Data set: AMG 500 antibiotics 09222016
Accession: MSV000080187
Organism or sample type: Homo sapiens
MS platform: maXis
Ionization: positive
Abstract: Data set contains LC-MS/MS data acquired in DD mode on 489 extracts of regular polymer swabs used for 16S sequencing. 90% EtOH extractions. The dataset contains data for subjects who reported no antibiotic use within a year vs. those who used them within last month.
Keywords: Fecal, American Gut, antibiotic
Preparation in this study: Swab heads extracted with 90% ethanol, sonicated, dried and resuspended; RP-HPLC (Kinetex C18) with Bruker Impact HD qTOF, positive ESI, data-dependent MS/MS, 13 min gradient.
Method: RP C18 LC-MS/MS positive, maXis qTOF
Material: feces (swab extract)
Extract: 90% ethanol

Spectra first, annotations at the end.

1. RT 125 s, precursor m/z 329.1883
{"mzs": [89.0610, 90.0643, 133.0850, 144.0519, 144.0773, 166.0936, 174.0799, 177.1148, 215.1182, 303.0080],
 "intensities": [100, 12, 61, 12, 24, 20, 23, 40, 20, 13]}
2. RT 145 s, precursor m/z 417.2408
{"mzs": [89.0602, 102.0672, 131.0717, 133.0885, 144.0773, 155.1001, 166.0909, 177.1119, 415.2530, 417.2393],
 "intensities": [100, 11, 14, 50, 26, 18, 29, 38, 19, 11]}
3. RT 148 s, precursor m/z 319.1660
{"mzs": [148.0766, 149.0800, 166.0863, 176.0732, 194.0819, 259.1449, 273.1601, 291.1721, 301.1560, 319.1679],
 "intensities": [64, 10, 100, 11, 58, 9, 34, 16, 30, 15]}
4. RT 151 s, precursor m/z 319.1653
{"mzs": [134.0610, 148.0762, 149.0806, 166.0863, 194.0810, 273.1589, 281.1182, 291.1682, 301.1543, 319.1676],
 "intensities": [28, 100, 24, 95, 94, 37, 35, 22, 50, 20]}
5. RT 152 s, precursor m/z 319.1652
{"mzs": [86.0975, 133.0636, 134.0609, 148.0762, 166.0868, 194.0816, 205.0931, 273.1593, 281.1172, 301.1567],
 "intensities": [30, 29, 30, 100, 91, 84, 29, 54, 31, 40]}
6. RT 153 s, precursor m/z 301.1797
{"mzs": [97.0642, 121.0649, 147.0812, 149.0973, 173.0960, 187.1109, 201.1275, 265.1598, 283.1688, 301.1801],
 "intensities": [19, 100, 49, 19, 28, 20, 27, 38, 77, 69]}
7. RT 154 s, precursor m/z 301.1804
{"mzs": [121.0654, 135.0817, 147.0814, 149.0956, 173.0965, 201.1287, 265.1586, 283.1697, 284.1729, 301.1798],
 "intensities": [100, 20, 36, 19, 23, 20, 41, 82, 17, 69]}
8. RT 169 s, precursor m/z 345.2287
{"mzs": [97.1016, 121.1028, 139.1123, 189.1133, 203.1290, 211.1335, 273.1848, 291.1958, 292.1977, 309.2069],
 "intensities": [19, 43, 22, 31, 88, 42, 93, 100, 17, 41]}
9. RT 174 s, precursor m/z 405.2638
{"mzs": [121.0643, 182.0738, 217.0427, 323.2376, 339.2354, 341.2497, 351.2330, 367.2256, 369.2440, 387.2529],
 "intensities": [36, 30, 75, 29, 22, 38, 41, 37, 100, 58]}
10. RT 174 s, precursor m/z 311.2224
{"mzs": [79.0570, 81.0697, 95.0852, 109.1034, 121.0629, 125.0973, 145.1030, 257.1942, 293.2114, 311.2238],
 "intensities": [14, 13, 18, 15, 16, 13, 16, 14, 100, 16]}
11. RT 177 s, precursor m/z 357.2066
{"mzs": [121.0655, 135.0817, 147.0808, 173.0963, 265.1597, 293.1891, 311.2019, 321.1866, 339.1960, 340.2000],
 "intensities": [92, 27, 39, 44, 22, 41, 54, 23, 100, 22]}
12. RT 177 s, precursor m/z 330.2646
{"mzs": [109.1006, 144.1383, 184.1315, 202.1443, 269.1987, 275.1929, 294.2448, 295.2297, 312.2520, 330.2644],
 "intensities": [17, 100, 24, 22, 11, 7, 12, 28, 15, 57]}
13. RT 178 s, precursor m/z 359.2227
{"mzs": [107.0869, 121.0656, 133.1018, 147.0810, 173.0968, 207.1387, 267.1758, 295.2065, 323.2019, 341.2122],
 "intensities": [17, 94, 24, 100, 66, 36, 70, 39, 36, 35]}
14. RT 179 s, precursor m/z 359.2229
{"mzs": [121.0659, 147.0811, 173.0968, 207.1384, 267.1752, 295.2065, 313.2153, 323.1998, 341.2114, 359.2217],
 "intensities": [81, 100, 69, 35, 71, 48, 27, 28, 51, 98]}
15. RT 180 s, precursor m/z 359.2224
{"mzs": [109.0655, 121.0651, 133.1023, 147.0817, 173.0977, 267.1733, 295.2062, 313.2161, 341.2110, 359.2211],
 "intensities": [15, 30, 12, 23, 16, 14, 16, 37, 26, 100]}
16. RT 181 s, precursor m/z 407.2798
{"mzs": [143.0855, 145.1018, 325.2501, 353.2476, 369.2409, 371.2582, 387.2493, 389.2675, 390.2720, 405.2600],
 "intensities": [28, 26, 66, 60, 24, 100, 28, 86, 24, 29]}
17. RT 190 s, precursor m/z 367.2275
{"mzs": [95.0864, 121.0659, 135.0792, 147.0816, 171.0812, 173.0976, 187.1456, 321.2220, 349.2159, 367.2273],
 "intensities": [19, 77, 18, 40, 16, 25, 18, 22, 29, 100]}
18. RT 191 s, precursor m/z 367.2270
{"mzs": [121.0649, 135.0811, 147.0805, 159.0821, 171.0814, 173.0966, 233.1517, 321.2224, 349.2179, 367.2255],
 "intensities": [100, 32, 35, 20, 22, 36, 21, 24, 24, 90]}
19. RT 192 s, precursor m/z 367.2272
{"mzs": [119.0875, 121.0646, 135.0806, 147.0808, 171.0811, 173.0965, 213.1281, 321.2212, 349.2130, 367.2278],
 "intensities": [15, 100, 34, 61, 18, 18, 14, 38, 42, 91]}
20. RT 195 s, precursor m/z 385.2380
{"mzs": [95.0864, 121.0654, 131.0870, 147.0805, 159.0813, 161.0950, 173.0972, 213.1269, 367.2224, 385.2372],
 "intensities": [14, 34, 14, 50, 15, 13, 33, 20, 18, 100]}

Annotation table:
1 (329.1883): Not annotated.
2 (417.2408): Not annotated.
3 (319.1660): Likely formula C17H22N2O4 ([M+H]+, ion C17H23N2O4+).
Fragment ions: 148.0766 C9H10NO+ | 166.0863 C9H12NO2+ | 194.0819 C10H12NO3+ | 259.1449 C15H19N2O2+ | 273.1601 C16H21N2O2+ | 291.1721 C16H23N2O3+ | 301.1560 C17H21N2O3+ | 319.1679 C17H23N2O4+ (precursor)
4 (319.1653): Likely formula C17H22N2O4 ([M+H]+, ion C17H23N2O4+). Estimated probability 0.93.
Fragment ions: 134.0610 C8H8NO+ | 148.0762 C9H10NO+ | 166.0863 C9H12NO2+ | 194.0810 C10H12NO3+ | 273.1589 C16H21N2O2+ | 301.1543 C17H21N2O3+ | 319.1676 C17H23N2O4+ (precursor)
5 (319.1652): Likely formula C17H22N2O4 ([M+H]+, ion C17H23N2O4+).
Fragment ions: 86.0975 C5H12N+ | 134.0609 C8H8NO+ | 148.0762 C9H10NO+ | 166.0868 C9H12NO2+ | 194.0816 C10H12NO3+ | 273.1593 C16H21N2O2+ | 301.1567 C17H21N2O3+
6 (301.1797): The ion is C19H25O3+. Estimated probability 1.00.
Fragment ions: 97.0642 C6H9O+ | 121.0649 C8H9O+ | 147.0812 C10H11O+ | 149.0973 C10H13O+ | 173.0960 C12H13O+ | 201.1275 C14H17O+ | 265.1598 C19H21O+ | 283.1688 C19H23O2+ | 301.1801 C19H25O3+ (precursor)
7 (301.1804): Likely formula C19H24O3 ([M+H]+, ion C19H25O3+). Likely class: Steroids and steroid derivatives. Estimated probability 1.00.
Possible structures for C19H24O3 [M+H]+ (probability): CC12C=CC(=O)C=C1CCC1C2C(O)CC2(C)C(=O)CCC12: 0.15 | CC12C=CC(=O)CC1=CC(O)C1C2CCC2(C)C(=O)CCC12: 0.04 | CC12C=CC(=O)C=C1CCC1C2CC(O)C2(C)C(=O)CCC12: 0.03 | 14-Hydroxyandrosta-1,4-diene-3,17-dione, CC12C=CC(=O)C=C1CCC1C2CCC2(C)C(=O)CCC12O: 0.03 | other: 0.75
Fragment ions: 121.0654 C8H9O+ | 147.0814 C10H11O+ | 149.0956 C10H13O+ | 173.0965 C12H13O+ | 201.1287 C14H17O+ | 265.1586 C19H21O+ | 283.1697 C19H23O2+ | 301.1798 C19H25O3+ (precursor)
8 (345.2287): Likely formula C18H32O6 ([M+H]+, ion C18H33O6+).
Fragment ions: 97.1016 C7H13+ | 139.1123 C9H15O+ | 189.1133 C9H17O4+ | 203.1290 C10H19O4+ | 211.1335 C12H19O3+ | 273.1848 C18H25O2+ | 291.1958 C18H27O3+ | 309.2069 C18H29O4+
9 (405.2638): The ion is C24H37O5+. Likely class: Steroids and steroid derivatives. Estimated probability 1.00.
Possible structures for C24H36O5 [M+H]+ (probability): 2beta,3beta-Dihydroxy-6-oxo-5alpha-chol-7-en-24-oic acid, CC(CCC(=O)O)C1CCC2C3=CC(=O)C4CC(O)C(O)CC4(C)C3CCC21C: 0.06 | 3alpha-Hydroxy-1,7-dioxo-5beta-cholan-24-oic Acid, CC(CCC(=O)O)C1CCC2C3C(=O)CC4CC(O)CC(=O)C4(C)C3CCC12C: 0.04 | 3alpha-Hydroxy-11,12-dioxo-5beta-cholan-24-oic Acid, CC(CCC(=O)O)C1CCC2C3CCC4CC(O)CCC4(C)C3C(=O)C(=O)C12C: 0.03 | other: 0.87
Fragment ions: 121.0643 C8H9O+ | 182.0738 C13H10O+• | 323.2376 C23H31O+ | 341.2497 C23H33O2+ | 351.2330 C24H31O2+ | 369.2440 C24H33O3+ | 387.2529 C24H35O4+
10 (311.2224): The ion is C18H31O4+. Estimated probability 1.00.
Fragment ions: 81.0697 C6H9+ | 95.0852 C7H11+ | 125.0973 C8H13O+ | 293.2114 C18H29O3+ | 311.2238 C18H31O4+ (precursor)
11 (357.2066): The ion is C22H29O4+. Likely class: Steroids and steroid derivatives. Estimated probability 1.00.
Fragment ions: 121.0655 C8H9O+ | 135.0817 C9H11O+ | 147.0808 C10H11O+ | 173.0963 C12H13O+ | 265.1597 C19H21O+ | 293.1891 C21H25O+ | 311.2019 C21H27O2+ | 321.1866 C22H25O2+ | 339.1960 C22H27O3+
12 (330.2646): The ion is C18H36NO4+.
Fragment ions: 109.1006 C8H13+ | 144.1383 C8H18NO+ | 202.1443 C10H20NO3+ | 294.2448 C18H32NO2+ | 330.2644 C18H36NO4+ (precursor)
13 (359.2227): Likely formula C22H30O4 ([M+H]+, ion C22H31O4+). Likely class: Steroids and steroid derivatives.
Fragment ions: 121.0656 C8H9O+ | 133.1018 C10H13+ | 147.0810 C10H11O+ | 173.0968 C12H13O+ | 207.1387 C13H19O2+ | 267.1758 C19H23O+ | 295.2065 C21H27O+ | 323.2019 C22H27O2+ | 341.2122 C22H29O3+
14 (359.2229): The ion is C22H31O4+. Likely class: Steroids and steroid derivatives.
Fragment ions: 121.0659 C8H9O+ | 147.0811 C10H11O+ | 173.0968 C12H13O+ | 207.1384 C13H19O2+ | 267.1752 C19H23O+ | 295.2065 C21H27O+ | 313.2153 C21H29O2+ | 323.1998 C22H27O2+ | 341.2114 C22H29O3+ | 359.2217 C22H31O4+ (precursor)
15 (359.2224): The ion is C22H31O4+. Likely class: Steroids and steroid derivatives.
Fragment ions: 109.0655 C7H9O+ | 121.0651 C8H9O+ | 133.1023 C10H13+ | 147.0817 C10H11O+ | 267.1733 C19H23O+ | 295.2062 C21H27O+ | 313.2161 C21H29O2+ | 341.2110 C22H29O3+ | 359.2211 C22H31O4+ (precursor)
16 (407.2798): The ion is C24H39O5+. Likely class: Steroids and steroid derivatives. Estimated probability 1.00.
Fragment ions: 143.0855 C11H11+ | 145.1018 C11H13+ | 353.2476 C24H33O2+ | 371.2582 C24H35O3+ | 389.2675 C24H37O4+
17 (367.2275): The ion is C24H31O3+.
Fragment ions: 95.0864 C7H11+ | 121.0659 C8H9O+ | 147.0816 C10H11O+ | 171.0812 C12H11O+ | 321.2220 C23H29O+ | 349.2159 C24H29O2+ | 367.2273 C24H31O3+ (precursor)
18 (367.2270): The ion is C24H31O3+. Likely class: Steroids and steroid derivatives. May be an in-source fragment of 20.
Fragment ions: 121.0649 C8H9O+ | 135.0811 C9H11O+ | 147.0805 C10H11O+ | 171.0814 C12H11O+ | 173.0966 C12H13O+ | 321.2224 C23H29O+ | 349.2179 C24H29O2+ | 367.2255 C24H31O3+ (precursor)
19 (367.2272): The ion is C24H31O3+. Likely class: Steroids and steroid derivatives. May be an in-source fragment. Estimated probability 1.00.
Fragment ions: 121.0646 C8H9O+ | 135.0806 C9H11O+ | 147.0808 C10H11O+ | 171.0811 C12H11O+ | 173.0965 C12H13O+ | 213.1281 C15H17O+ | 321.2212 C23H29O+
20 (385.2380): The ion is C24H33O4+. Likely class: Steroids and steroid derivatives.
Fragment ions: 95.0864 C7H11+ | 121.0654 C8H9O+ | 147.0805 C10H11O+ | 159.0813 C11H11O+ | 173.0972 C12H13O+ | 213.1269 C15H17O+ | 385.2372 C24H33O4+ (precursor)
